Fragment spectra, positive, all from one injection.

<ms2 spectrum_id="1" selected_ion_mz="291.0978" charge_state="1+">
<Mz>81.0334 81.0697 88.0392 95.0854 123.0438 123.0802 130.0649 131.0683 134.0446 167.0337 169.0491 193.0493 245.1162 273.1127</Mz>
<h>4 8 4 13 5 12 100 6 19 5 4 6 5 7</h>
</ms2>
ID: C14H14N2O5, [M+H]+: Indole-3-acetyl-L-aspartic acid or an isomer (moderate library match). O=C(O)CC(NC(=O)Cc1c[nH]c2ccccc12)C(=O)O. Compound class: Organic acids and derivatives > Carboxylic acids and derivatives. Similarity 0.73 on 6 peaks. Eluted at 2.7 min.
Fragment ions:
  m/z 134.0446 C4H8NO4+ (loss of C10H7NO)
  m/z 130.0649 C9H8N+ (loss of C5H7NO5)
  m/z 88.0392 C3H6NO2+

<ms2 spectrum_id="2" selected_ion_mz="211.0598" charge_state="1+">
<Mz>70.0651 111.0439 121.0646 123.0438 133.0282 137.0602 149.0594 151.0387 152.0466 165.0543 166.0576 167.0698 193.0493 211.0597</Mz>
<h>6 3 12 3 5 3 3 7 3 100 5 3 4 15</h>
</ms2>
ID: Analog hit: methyl 4,6-dihydroxy-2,3-dimethylbenzoate | COC(=O)c1c(O)cc(O)c(C)c1C | [M+H]+ | delta +13.9793 | +O -H2. So [M+H]+ of C10H10O5. The link is tentative. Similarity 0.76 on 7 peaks. Eluted at 2.7 min.
Fragment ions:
  m/z 211.0597 C10H11O5+ precursor
  m/z 165.0543 C9H9O3+ (loss of CH2O2)
  m/z 151.0387 C8H7O3+ (loss of C2H4O2)
  m/z 137.0602 C8H9O2+ (loss of C2H2O3)
  m/z 123.0438 C7H7O2+ (loss of C3H4O3)

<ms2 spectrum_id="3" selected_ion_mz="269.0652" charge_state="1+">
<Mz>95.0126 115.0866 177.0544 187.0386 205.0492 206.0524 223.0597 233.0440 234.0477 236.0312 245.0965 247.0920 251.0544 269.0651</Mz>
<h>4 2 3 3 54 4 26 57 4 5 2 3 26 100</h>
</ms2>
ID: Ion C12H13O7+, likely [M+H]+ of C12H12O7; structure open. Eluted at 2.7 min.
Fragment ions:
  m/z 269.0651 C12H13O7+ precursor
  m/z 251.0544 C12H11O6+ (loss of H2O)
  m/z 233.0440 C12H9O5+ (loss of 2 H2O)
  m/z 223.0597 C11H11O5+ (loss of CH2O2)
  m/z 205.0492 C11H9O4+ (loss of CH2O2 + H2O)
  m/z 187.0386 C11H7O3+ (loss of CH6O4)
  m/z 177.0544 C10H9O3+ (loss of C2H4O4)
  m/z 95.0126 C5H3O2+ (loss of C7H10O5)

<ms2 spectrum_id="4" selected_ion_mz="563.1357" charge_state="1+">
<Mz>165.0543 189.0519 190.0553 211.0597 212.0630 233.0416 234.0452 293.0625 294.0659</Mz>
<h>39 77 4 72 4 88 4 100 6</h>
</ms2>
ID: Composition C24H28NaO14+; not identified further. Eluted at 2.8 min.
Fragment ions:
  m/z 293.0625 C12H14NaO7+
  m/z 233.0416 C10H10NaO5+
  m/z 211.0597 C10H11O5+
  m/z 189.0519 C9H10NaO3+
  m/z 165.0543 C9H9O3+

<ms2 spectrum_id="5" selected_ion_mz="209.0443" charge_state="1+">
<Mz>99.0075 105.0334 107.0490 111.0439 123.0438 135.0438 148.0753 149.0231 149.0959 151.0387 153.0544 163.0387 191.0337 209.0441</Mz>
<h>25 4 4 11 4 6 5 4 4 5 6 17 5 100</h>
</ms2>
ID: Composition C10H9O5+; not identified further. Eluted at 3.2 min.
Fragment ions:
  m/z 209.0441 C10H9O5+ precursor
  m/z 191.0337 C10H7O4+ (loss of H2O)
  m/z 163.0387 C9H7O3+ (loss of CH2O2)
  m/z 153.0544 C8H9O3+ (loss of C2O2)
  m/z 151.0387 C8H7O3+ (loss of C2H2O2)
  m/z 149.0231 C8H5O3+ (loss of C2H4O2)
  m/z 135.0438 C8H7O2+ (loss of C2H2O3)
  m/z 123.0438 C7H7O2+ (loss of C3H2O3)
  m/z 111.0439 C6H7O2+ (loss of C4H2O3)
  m/z 107.0490 C7H7O+ (loss of C3H2O4)
  m/z 105.0334 C7H5O+ (loss of C3H4O4)
  m/z 99.0075 C4H3O3+ (loss of C6H6O2)

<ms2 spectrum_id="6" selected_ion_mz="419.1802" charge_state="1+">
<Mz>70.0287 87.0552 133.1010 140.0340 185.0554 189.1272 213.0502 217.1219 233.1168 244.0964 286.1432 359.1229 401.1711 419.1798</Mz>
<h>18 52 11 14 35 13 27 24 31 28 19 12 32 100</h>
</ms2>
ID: Tentative composition C21H27N2O7+. Eluted at 3.2 min.
Fragment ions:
  m/z 419.1798 C21H27N2O7+ precursor
  m/z 401.1711 C21H25N2O6+ (loss of H2O)
  m/z 359.1229 C18H19N2O6+ (loss of C3H8O)
  m/z 286.1432 C17H20NO3+ (loss of C4H7NO4)
  m/z 244.0964 C14H14NO3+ (loss of C7H13NO4)
  m/z 233.1168 C14H17O3+ (loss of C7H10N2O4)
  m/z 217.1219 C14H17O2+
  m/z 213.0502 C8H9N2O5+
  m/z 189.1272 C13H17O+
  m/z 185.0554 C7H9N2O4+
  m/z 140.0340 C6H6NO3+
  m/z 87.0552 C3H7N2O+
  m/z 70.0287 C3H4NO+

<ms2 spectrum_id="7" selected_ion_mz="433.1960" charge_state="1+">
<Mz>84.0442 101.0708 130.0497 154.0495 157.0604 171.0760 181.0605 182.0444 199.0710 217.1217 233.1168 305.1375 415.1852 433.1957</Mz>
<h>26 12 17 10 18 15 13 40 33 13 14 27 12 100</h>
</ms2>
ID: Ion C22H29N2O7+, likely [M+H]+ of C22H28N2O7; structure open. Class: Carboxylic acids and derivatives. Eluted at 3.2 min.
Fragment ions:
  m/z 433.1957 C22H29N2O7+ precursor
  m/z 415.1852 C22H27N2O6+ (loss of H2O)
  m/z 305.1375 C17H21O5+ (loss of C5H8N2O2)
  m/z 233.1168 C14H17O3+
  m/z 217.1217 C14H17O2+
  m/z 199.0710 C8H11N2O4+
  m/z 182.0444 C8H8NO4+
  m/z 181.0605 C8H9N2O3+
  m/z 171.0760 C7H11N2O3+
  m/z 157.0604 C6H9N2O3+
  m/z 154.0495 C7H8NO3+
  m/z 130.0497 C5H8NO3+
  m/z 101.0708 C4H9N2O+
  m/z 84.0442 C4H6NO+

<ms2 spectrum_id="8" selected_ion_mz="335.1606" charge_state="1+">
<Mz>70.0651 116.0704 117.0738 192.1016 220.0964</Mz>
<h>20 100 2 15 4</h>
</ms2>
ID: Ion C17H23N2O5+, likely [M+H]+ of C17H22N2O5; structure open. Class: Carboxylic acids and derivatives. Eluted at 3.3 min.
Fragment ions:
  m/z 192.1016 C11H14NO2+ (loss of C6H9NO3)
  m/z 116.0704 C5H10NO2+
  m/z 70.0651 C4H8N+
Structure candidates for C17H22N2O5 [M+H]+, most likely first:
  CC(O)C(=O)NC(Cc1ccccc1)C(=O)N1CCCC1C(=O)O (in silico) (0.22)
  not listed (0.78)

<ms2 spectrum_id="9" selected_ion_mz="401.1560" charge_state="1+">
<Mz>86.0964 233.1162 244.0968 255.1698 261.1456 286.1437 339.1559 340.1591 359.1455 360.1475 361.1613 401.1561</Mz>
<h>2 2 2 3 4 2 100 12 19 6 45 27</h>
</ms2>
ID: Ion C20H26NaO7+, likely [M+Na]+ of C20H26O7; structure open. Eluted at 3.4 min.
Fragment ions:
  m/z 401.1561 C20H26NaO7+ precursor
  m/z 359.1455 C18H24NaO6+ (loss of C2H2O)
  m/z 339.1559 C19H24NaO4+ (loss of CH2O3)
  m/z 261.1456 C14H22NaO3+ (loss of C6H4O4)

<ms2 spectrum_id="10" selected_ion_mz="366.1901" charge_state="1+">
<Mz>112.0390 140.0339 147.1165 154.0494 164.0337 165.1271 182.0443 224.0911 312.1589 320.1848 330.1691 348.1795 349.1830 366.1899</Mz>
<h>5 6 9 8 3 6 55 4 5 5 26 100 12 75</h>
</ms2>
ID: Ion C19H28NO6+, likely [M+H]+ of C19H27NO6; structure open. Eluted at 3.4 min.
Fragment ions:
  m/z 366.1899 C19H28NO6+ precursor
  m/z 348.1795 C19H26NO5+ (loss of H2O)
  m/z 330.1691 C19H24NO4+ (loss of 2 H2O)
  m/z 320.1848 C18H26NO4+ (loss of CH2O2)
  m/z 312.1589 C19H22NO3+ (loss of 3 H2O)
  m/z 182.0443 C8H8NO4+ (loss of C11H20O2)
  m/z 165.1271 C11H17O+
  m/z 154.0494 C7H8NO3+
  m/z 147.1165 C11H15+
  m/z 140.0339 C6H6NO3+
  m/z 112.0390 C5H6NO2+

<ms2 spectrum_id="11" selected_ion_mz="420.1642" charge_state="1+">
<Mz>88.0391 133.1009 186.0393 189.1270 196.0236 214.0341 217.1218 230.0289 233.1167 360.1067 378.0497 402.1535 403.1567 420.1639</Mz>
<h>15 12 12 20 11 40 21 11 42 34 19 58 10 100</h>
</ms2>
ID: Ion C21H26NO8+, likely [M+H]+ of C21H25NO8; structure open. Eluted at 3.4 min.
Fragment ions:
  m/z 420.1639 C21H26NO8+ precursor
  m/z 402.1535 C21H24NO7+ (loss of H2O)
  m/z 360.1067 C18H18NO7+ (loss of C3H8O)
  m/z 233.1167 C14H17O3+ (loss of C7H9NO5)
  m/z 230.0289 C8H8NO7+ (loss of C13H18O)
  m/z 217.1218 C14H17O2+
  m/z 214.0341 C8H8NO6+
  m/z 196.0236 C8H6NO5+
  m/z 189.1270 C13H17O+
  m/z 186.0393 C7H8NO5+
  m/z 88.0391 C3H6NO2+

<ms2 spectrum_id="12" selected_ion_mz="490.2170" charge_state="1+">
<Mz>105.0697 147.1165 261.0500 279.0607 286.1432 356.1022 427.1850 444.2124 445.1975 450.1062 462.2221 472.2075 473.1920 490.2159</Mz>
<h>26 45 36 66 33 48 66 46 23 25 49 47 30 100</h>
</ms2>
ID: Ion C24H32N3O8+, likely [M+H]+ of C24H31N3O8; structure open. Class: Carboxylic acids and derivatives. Eluted at 3.4 min.
Fragment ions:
  m/z 490.2159 C24H32N3O8+ precursor
  m/z 473.1920 C24H29N2O8+ (loss of NH3)
  m/z 472.2075 C24H30N3O7+ (loss of H2O)
  m/z 462.2221 C23H32N3O7+ (loss of CO)
  m/z 445.1975 C23H29N2O7+ (loss of CH3NO)
  m/z 444.2124 C23H30N3O6+ (loss of CH2O2)
  m/z 427.1850 C23H27N2O6+ (loss of CH5NO2)
  m/z 286.1432 C17H20NO3+
  m/z 279.0607 C12H11N2O6+
  m/z 261.0500 C12H9N2O5+
  m/z 147.1165 C11H15+
  m/z 105.0697 C8H9+

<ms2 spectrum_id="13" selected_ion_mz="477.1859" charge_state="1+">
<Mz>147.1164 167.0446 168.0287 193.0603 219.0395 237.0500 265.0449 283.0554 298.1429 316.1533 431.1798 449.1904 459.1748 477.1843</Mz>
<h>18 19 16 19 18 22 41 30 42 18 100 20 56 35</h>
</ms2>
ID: Ion C23H29N2O9+, likely [M+H]+ of C23H28N2O9; structure open. Eluted at 3.5 min.
Fragment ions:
  m/z 477.1843 C23H29N2O9+ precursor
  m/z 459.1748 C23H27N2O8+ (loss of H2O)
  m/z 449.1904 C22H29N2O8+ (loss of CO)
  m/z 431.1798 C22H27N2O7+ (loss of CH2O2)
  m/z 316.1533 C18H22NO4+ (loss of C5H7NO5)
  m/z 298.1429 C18H20NO3+ (loss of C5H9NO6)
  m/z 283.0554 C11H11N2O7+ (loss of C12H18O2)
  m/z 265.0449 C11H9N2O6+
  m/z 237.0500 C10H9N2O5+
  m/z 219.0395 C10H7N2O4+
  m/z 193.0603 C9H9N2O3+
  m/z 168.0287 C7H6NO4+
  m/z 167.0446 C7H7N2O3+
  m/z 147.1164 C11H15+

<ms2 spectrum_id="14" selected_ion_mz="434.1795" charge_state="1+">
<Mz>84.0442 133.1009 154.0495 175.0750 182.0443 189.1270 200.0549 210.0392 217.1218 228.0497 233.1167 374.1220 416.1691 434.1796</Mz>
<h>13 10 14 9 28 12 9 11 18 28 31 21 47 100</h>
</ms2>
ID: Ion C22H28NO8+, likely [M+H]+ of C22H27NO8; structure open. Eluted at 3.5 min.
Fragment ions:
  m/z 434.1796 C22H28NO8+ precursor
  m/z 416.1691 C22H26NO7+ (loss of H2O)
  m/z 374.1220 C19H20NO7+ (loss of C3H8O)
  m/z 233.1167 C14H17O3+
  m/z 228.0497 C9H10NO6+
  m/z 217.1218 C14H17O2+
  m/z 210.0392 C9H8NO5+
  m/z 200.0549 C8H10NO5+
  m/z 189.1270 C13H17O+
  m/z 182.0443 C8H8NO4+
  m/z 175.0750 C11H11O2+
  m/z 154.0495 C7H8NO3+
  m/z 84.0442 C4H6NO+

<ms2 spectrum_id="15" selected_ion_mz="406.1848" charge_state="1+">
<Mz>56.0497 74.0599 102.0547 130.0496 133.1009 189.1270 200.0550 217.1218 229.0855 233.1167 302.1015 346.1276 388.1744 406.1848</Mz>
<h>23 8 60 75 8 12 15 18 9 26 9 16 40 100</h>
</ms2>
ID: Ion C21H28NO7+, likely [M+H]+ of C21H27NO7; structure open. Eluted at 3.5 min.
Fragment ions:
  m/z 406.1848 C21H28NO7+ precursor
  m/z 388.1744 C21H26NO6+ (loss of H2O)
  m/z 346.1276 C18H20NO6+ (loss of C3H8O)
  m/z 302.1015 C16H16NO5+ (loss of C5H12O2)
  m/z 233.1167 C14H17O3+ (loss of C7H11NO4)
  m/z 229.0855 C14H13O3+ (loss of C7H15NO4)
  m/z 217.1218 C14H17O2+ (loss of C7H11NO5)
  m/z 200.0550 C8H10NO5+
  m/z 189.1270 C13H17O+
  m/z 130.0496 C5H8NO3+
  m/z 102.0547 C4H8NO2+
  m/z 74.0599 C3H8NO+
  m/z 56.0497 C3H6N+

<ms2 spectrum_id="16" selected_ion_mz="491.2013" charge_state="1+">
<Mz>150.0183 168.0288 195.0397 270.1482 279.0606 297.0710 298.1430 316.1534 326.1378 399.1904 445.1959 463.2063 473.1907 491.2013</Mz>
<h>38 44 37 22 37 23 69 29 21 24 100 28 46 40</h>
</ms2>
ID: Ion C24H31N2O9+, likely [M+H]+ of C24H30N2O9; structure open. Eluted at 3.5 min.
Fragment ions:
  m/z 491.2013 C24H31N2O9+ precursor
  m/z 473.1907 C24H29N2O8+ (loss of H2O)
  m/z 463.2063 C23H31N2O8+ (loss of CO)
  m/z 445.1959 C23H29N2O7+ (loss of CH2O2)
  m/z 399.1904 C22H27N2O5+ (loss of C2H4O4)
  m/z 326.1378 C19H20NO4+ (loss of C5H11NO5)
  m/z 316.1534 C18H22NO4+ (loss of C6H9NO5)
  m/z 298.1430 C18H20NO3+ (loss of C6H11NO6)
  m/z 297.0710 C12H13N2O7+ (loss of C12H18O2)
  m/z 279.0606 C12H11N2O6+
  m/z 270.1482 C17H20NO2+
  m/z 195.0397 C8H7N2O4+
  m/z 168.0288 C7H6NO4+
  m/z 150.0183 C7H4NO3+

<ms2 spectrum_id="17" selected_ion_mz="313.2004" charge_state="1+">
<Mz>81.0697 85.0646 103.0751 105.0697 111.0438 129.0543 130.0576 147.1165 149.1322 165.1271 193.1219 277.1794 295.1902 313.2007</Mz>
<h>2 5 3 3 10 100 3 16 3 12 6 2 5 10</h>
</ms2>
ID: Tentative composition C17H29O5+. Eluted at 3.5 min.
Fragment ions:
  m/z 313.2007 C17H29O5+ precursor
  m/z 295.1902 C17H27O4+ (loss of H2O)
  m/z 193.1219 C12H17O2+ (loss of C5H12O3)
  m/z 165.1271 C11H17O+ (loss of C6H12O4)
  m/z 147.1165 C11H15+ (loss of C6H14O5)
  m/z 129.0543 C6H9O3+ (loss of C11H20O2)
  m/z 111.0438 C6H7O2+
  m/z 85.0646 C5H9O+

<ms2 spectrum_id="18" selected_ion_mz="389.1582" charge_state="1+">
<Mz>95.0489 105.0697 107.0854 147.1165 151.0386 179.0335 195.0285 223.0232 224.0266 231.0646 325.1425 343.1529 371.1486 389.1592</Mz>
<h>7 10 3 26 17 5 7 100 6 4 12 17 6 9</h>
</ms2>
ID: Ion C21H25O7+, likely [M+H]+ of C21H24O7; structure open. Eluted at 3.6 min.
Fragment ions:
  m/z 389.1592 C21H25O7+ precursor
  m/z 371.1486 C21H23O6+ (loss of H2O)
  m/z 343.1529 C20H23O5+ (loss of CH2O2)
  m/z 325.1425 C20H21O4+ (loss of CH2O2 + H2O)
  m/z 231.0646 C13H11O4+ (loss of C8H14O3)
  m/z 223.0232 C10H7O6+ (loss of C11H18O)
  m/z 195.0285 C9H7O5+ (loss of C12H18O2)
  m/z 179.0335 C9H7O4+
  m/z 151.0386 C8H7O3+
  m/z 147.1165 C11H15+
  m/z 105.0697 C8H9+
  m/z 95.0489 C6H7O+

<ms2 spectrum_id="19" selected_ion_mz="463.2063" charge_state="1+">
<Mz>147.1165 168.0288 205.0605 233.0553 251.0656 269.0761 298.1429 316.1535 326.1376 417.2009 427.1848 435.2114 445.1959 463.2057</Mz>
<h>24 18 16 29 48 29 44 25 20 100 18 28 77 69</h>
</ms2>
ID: Composition C23H31N2O8+; not identified further. Class: Carboxylic acids and derivatives. Eluted at 3.6 min.
Fragment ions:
  m/z 463.2057 C23H31N2O8+ precursor
  m/z 445.1959 C23H29N2O7+ (loss of H2O)
  m/z 435.2114 C22H31N2O7+ (loss of CO)
  m/z 427.1848 C23H27N2O6+ (loss of 2 H2O)
  m/z 417.2009 C22H29N2O6+ (loss of CH2O2)
  m/z 326.1376 C19H20NO4+ (loss of C4H11NO4)
  m/z 316.1535 C18H22NO4+ (loss of C5H9NO4)
  m/z 298.1429 C18H20NO3+ (loss of C5H11NO5)
  m/z 269.0761 C11H13N2O6+ (loss of C12H18O2)
  m/z 251.0656 C11H11N2O5+
  m/z 233.0553 C11H9N2O4+
  m/z 205.0605 C10H9N2O3+
  m/z 168.0288 C7H6NO4+
  m/z 147.1165 C11H15+

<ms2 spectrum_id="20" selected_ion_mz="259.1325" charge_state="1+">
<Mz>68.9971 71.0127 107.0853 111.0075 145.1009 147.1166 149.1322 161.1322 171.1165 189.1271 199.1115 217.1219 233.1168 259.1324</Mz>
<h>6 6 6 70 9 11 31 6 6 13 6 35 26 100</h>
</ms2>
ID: Composition C16H19O3+; not identified further. Eluted at 3.6 min.
Fragment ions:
  m/z 259.1324 C16H19O3+ precursor
  m/z 233.1168 C14H17O3+ (loss of C2H2)
  m/z 217.1219 C14H17O2+ (loss of C2H2O)
  m/z 199.1115 C14H15O+ (loss of C2H4O2)
  m/z 189.1271 C13H17O+ (loss of C3H2O2)
  m/z 171.1165 C13H15+ (loss of C3H4O3)
  m/z 161.1322 C12H17+ (loss of C4H2O3)
  m/z 147.1166 C11H15+ (loss of C5H4O3)
  m/z 145.1009 C11H13+ (loss of C5H6O3)
  m/z 111.0075 C5H3O3+ (loss of C11H16)
  m/z 107.0853 C8H11+ (loss of C8H8O3)
  m/z 71.0127 C3H3O2+ (loss of C13H16O)
  m/z 68.9971 C3HO2+ (loss of C13H18O)

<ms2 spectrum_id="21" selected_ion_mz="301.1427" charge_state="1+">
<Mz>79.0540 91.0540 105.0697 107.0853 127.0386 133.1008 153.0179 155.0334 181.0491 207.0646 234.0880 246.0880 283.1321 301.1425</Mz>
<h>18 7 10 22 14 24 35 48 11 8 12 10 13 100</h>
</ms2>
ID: Composition C18H21O4+; not identified further. Eluted at 3.6 min.
Fragment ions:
  m/z 301.1425 C18H21O4+ precursor
  m/z 283.1321 C18H19O3+ (loss of H2O)
  m/z 246.0880 C14H14O4+•
  m/z 234.0880 C13H14O4+•
  m/z 207.0646 C11H11O4+ (loss of C7H10)
  m/z 181.0491 C9H9O4+ (loss of C9H12)
  m/z 155.0334 C7H7O4+ (loss of C11H14)
  m/z 153.0179 C7H5O4+ (loss of C11H16)
  m/z 127.0386 C6H7O3+ (loss of C12H14O)
  m/z 107.0853 C8H11+ (loss of C10H10O4)
  m/z 105.0697 C8H9+ (loss of C10H12O4)
  m/z 91.0540 C7H7+
  m/z 79.0540 C6H7+

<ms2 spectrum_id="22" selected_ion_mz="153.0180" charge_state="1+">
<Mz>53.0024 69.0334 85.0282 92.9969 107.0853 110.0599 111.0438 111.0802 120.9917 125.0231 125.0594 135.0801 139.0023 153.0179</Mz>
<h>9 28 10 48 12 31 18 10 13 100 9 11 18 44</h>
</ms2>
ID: Composition C7H5O4+; not identified further. Eluted at 3.6 min.
Fragment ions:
  m/z 153.0179 C7H5O4+ precursor
  m/z 125.0231 C6H5O3+ (loss of CO)
  m/z 69.0334 C4H5O+ (loss of C3O3)
  m/z 53.0024 C3HO+ (loss of C4H4O3)

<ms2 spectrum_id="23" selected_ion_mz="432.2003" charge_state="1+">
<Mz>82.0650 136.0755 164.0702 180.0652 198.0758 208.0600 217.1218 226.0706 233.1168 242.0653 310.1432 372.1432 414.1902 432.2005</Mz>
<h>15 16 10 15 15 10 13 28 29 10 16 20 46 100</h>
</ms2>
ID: Composition C23H30NO7+; not identified further. Eluted at 3.7 min.
Fragment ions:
  m/z 432.2005 C23H30NO7+ precursor
  m/z 414.1902 C23H28NO6+ (loss of H2O)
  m/z 372.1432 C20H22NO6+ (loss of C3H8O)
  m/z 310.1432 C19H20NO3+ (loss of C4H10O4)
  m/z 242.0653 C10H12NO6+ (loss of C13H18O)
  m/z 233.1168 C14H17O3+ (loss of C9H13NO4)
  m/z 226.0706 C10H12NO5+
  m/z 217.1218 C14H17O2+
  m/z 208.0600 C10H10NO4+
  m/z 198.0758 C9H12NO4+
  m/z 180.0652 C9H10NO3+
  m/z 164.0702 C9H10NO2+
  m/z 136.0755 C8H10NO+
  m/z 82.0650 C5H8N+

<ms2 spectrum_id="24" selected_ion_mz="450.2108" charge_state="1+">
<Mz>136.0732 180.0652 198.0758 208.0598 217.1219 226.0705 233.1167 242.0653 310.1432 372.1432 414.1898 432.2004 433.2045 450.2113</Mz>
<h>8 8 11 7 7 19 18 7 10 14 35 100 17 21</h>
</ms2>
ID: Ion C23H32NO8+, likely [M+H]+ of C23H31NO8; structure open. Eluted at 3.7 min.
Fragment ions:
  m/z 450.2113 C23H32NO8+ precursor
  m/z 432.2004 C23H30NO7+ (loss of H2O)
  m/z 414.1898 C23H28NO6+ (loss of 2 H2O)
  m/z 372.1432 C20H22NO6+ (loss of C3H10O2)
  m/z 242.0653 C10H12NO6+
  m/z 233.1167 C14H17O3+
  m/z 226.0705 C10H12NO5+
  m/z 217.1219 C14H17O2+
  m/z 208.0598 C10H10NO4+
  m/z 198.0758 C9H12NO4+
  m/z 180.0652 C9H10NO3+

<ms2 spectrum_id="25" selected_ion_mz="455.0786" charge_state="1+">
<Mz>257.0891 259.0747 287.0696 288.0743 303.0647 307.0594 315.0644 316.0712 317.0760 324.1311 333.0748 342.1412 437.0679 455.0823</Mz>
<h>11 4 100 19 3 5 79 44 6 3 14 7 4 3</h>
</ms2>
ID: Unknown. Eluted at 3.7 min.

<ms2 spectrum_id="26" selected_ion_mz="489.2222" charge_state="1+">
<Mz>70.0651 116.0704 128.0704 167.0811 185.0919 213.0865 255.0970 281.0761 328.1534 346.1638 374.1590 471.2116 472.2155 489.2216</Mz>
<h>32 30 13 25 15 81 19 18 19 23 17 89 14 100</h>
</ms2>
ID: Ion C25H33N2O8+, likely [M+H]+ of C25H32N2O8; structure open. Eluted at 3.7 min.
Fragment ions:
  m/z 489.2216 C25H33N2O8+ precursor
  m/z 471.2116 C25H31N2O7+ (loss of H2O)
  m/z 374.1590 C20H24NO6+ (loss of C5H9NO2)
  m/z 346.1638 C19H24NO5+ (loss of C6H9NO3)
  m/z 328.1534 C19H22NO4+ (loss of C6H11NO4)
  m/z 281.0761 C12H13N2O6+
  m/z 255.0970 C11H15N2O5+
  m/z 213.0865 C9H13N2O4+
  m/z 185.0919 C8H13N2O3+
  m/z 167.0811 C8H11N2O2+
  m/z 128.0704 C6H10NO2+
  m/z 116.0704 C5H10NO2+
  m/z 70.0651 C4H8N+

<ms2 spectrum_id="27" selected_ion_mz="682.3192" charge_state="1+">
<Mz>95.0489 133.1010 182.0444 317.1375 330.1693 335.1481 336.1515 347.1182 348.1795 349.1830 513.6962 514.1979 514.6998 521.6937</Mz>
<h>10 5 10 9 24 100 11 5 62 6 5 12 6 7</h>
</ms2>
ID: Unassigned. Eluted at 3.8 min.

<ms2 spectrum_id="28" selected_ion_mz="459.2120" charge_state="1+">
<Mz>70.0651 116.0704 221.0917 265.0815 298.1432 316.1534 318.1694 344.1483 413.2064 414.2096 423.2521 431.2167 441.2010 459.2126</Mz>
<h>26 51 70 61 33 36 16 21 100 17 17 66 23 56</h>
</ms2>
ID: Composition C24H31N2O7+; not identified further. Eluted at 3.9 min.
Fragment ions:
  m/z 459.2126 C24H31N2O7+ precursor
  m/z 441.2010 C24H29N2O6+ (loss of H2O)
  m/z 431.2167 C23H31N2O6+ (loss of CO)
  m/z 413.2064 C23H29N2O5+ (loss of CH2O2)
  m/z 344.1483 C19H22NO5+ (loss of C5H9NO2)
  m/z 318.1694 C18H24NO4+ (loss of C6H7NO3)
  m/z 316.1534 C18H22NO4+ (loss of C6H9NO3)
  m/z 298.1432 C18H20NO3+ (loss of C6H11NO4)
  m/z 265.0815 C12H13N2O5+ (loss of C12H18O2)
  m/z 221.0917 C11H13N2O3+
  m/z 116.0704 C5H10NO2+
  m/z 70.0651 C4H8N+

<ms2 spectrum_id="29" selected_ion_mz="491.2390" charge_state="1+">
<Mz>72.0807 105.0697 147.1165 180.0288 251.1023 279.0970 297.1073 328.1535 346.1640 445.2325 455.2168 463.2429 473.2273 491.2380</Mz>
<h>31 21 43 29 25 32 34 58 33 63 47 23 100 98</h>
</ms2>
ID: Ion C25H35N2O8+, likely [M+H]+ of C25H34N2O8; structure open. Eluted at 4.0 min.
Fragment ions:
  m/z 491.2380 C25H35N2O8+ precursor
  m/z 473.2273 C25H33N2O7+ (loss of H2O)
  m/z 463.2429 C24H35N2O7+ (loss of CO)
  m/z 455.2168 C25H31N2O6+ (loss of 2 H2O)
  m/z 445.2325 C24H33N2O6+ (loss of CH2O2)
  m/z 346.1640 C19H24NO5+ (loss of C6H11NO3)
  m/z 328.1535 C19H22NO4+ (loss of C6H13NO4)
  m/z 297.1073 C13H17N2O6+ (loss of C12H18O2)
  m/z 279.0970 C13H15N2O5+
  m/z 251.1023 C12H15N2O4+
  m/z 180.0288 C8H6NO4+
  m/z 147.1165 C11H15+
  m/z 105.0697 C8H9+
  m/z 72.0807 C4H10N+

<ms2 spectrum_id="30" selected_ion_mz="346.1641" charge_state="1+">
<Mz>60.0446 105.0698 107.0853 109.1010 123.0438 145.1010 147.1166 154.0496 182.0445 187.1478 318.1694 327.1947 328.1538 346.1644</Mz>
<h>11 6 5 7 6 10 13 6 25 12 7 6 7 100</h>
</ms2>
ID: Composition C19H24NO5+; not identified further. Eluted at 4.1 min.
Fragment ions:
  m/z 346.1644 C19H24NO5+ precursor
  m/z 328.1538 C19H22NO4+ (loss of H2O)
  m/z 318.1694 C18H24NO4+ (loss of CO)
  m/z 187.1478 C14H19+ (loss of C5H5NO5)
  m/z 182.0445 C8H8NO4+ (loss of C11H16O)
  m/z 154.0496 C7H8NO3+ (loss of C12H16O2)
  m/z 147.1166 C11H15+ (loss of C8H9NO5)
  m/z 145.1010 C11H13+
  m/z 123.0438 C7H7O2+
  m/z 109.1010 C8H13+
  m/z 107.0853 C8H11+
  m/z 105.0698 C8H9+
  m/z 60.0446 C2H6NO+

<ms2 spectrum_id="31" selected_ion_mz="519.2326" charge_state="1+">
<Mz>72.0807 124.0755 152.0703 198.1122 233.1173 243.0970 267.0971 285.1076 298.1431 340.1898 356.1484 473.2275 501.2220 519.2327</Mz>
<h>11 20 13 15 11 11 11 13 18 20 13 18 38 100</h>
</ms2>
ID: Ion C26H35N2O9+, likely [M+H]+ of C26H34N2O9; structure open. Eluted at 4.1 min.
Fragment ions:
  m/z 519.2327 C26H35N2O9+ precursor
  m/z 501.2220 C26H33N2O8+ (loss of H2O)
  m/z 473.2275 C25H33N2O7+ (loss of CH2O2)
  m/z 356.1484 C20H22NO5+ (loss of C6H13NO4)
  m/z 340.1898 C21H26NO3+ (loss of C5H9NO6)
  m/z 298.1431 C18H20NO3+
  m/z 285.1076 C12H17N2O6+
  m/z 267.0971 C12H15N2O5+
  m/z 243.0970 C10H15N2O5+
  m/z 233.1173 C14H17O3+
  m/z 198.1122 C10H16NO3+
  m/z 152.0703 C8H10NO2+
  m/z 124.0755 C7H10NO+
  m/z 72.0807 C4H10N+

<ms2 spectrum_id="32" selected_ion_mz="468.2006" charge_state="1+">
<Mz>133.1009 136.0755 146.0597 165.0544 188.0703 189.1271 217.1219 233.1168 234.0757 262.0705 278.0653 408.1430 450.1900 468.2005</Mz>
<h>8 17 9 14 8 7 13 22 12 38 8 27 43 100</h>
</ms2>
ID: Composition C26H30NO7+; not identified further. Eluted at 4.1 min.
Fragment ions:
  m/z 468.2005 C26H30NO7+ precursor
  m/z 450.1900 C26H28NO6+ (loss of H2O)
  m/z 408.1430 C23H22NO6+ (loss of C3H8O)
  m/z 278.0653 C13H12NO6+ (loss of C13H18O)
  m/z 262.0705 C13H12NO5+
  m/z 234.0757 C12H12NO4+
  m/z 233.1168 C14H17O3+
  m/z 217.1219 C14H17O2+
  m/z 189.1271 C13H17O+
  m/z 188.0703 C11H10NO2+
  m/z 165.0544 C9H9O3+
  m/z 146.0597 C9H8NO+
  m/z 136.0755 C8H10NO+

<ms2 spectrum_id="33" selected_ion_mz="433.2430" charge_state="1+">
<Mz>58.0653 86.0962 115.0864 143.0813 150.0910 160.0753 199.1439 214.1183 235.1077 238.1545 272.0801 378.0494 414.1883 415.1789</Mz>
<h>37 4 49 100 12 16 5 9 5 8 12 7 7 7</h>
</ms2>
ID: Ion C22H33N4O5+, likely [M+H]+ of C22H32N4O5; structure open. Eluted at 4.1 min.
Fragment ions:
  m/z 238.1545 C12H20N3O2+ (loss of C10H13NO3)
  m/z 235.1077 C12H15N2O3+ (loss of C10H18N2O2)
  m/z 214.1183 C9H16N3O3+
  m/z 199.1439 C10H19N2O2+
  m/z 160.0753 C10H10NO+
  m/z 150.0910 C9H12NO+
  m/z 143.0813 C6H11N2O2+
  m/z 115.0864 C5H11N2O+
  m/z 86.0962 C5H12N+
  m/z 58.0653 C3H8N+
Structure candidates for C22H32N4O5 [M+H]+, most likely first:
  CC(C)CC1NC(=O)C(C)N(C)C(=O)CNC(=O)C(C(O)c2ccccc2)N(C)C1=O (0.06)
  CC(C)CC1NC(=O)C(C)N(C)C(=O)CNC(=O)C(Cc2ccc(O)cc2)N(C)C1=O (in silico) (0.04)
  not listed (0.90)

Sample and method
Organism: Alternaria
Mass spectrometer: Q Exactive
Method: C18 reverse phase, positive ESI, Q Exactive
Time: 3 weeks
Material: fungal culture extract
Extract: ethyl acetate
Data set: Chemical and Genetic Fungal Diversity
Tags: LCMS, ALTERNARIA
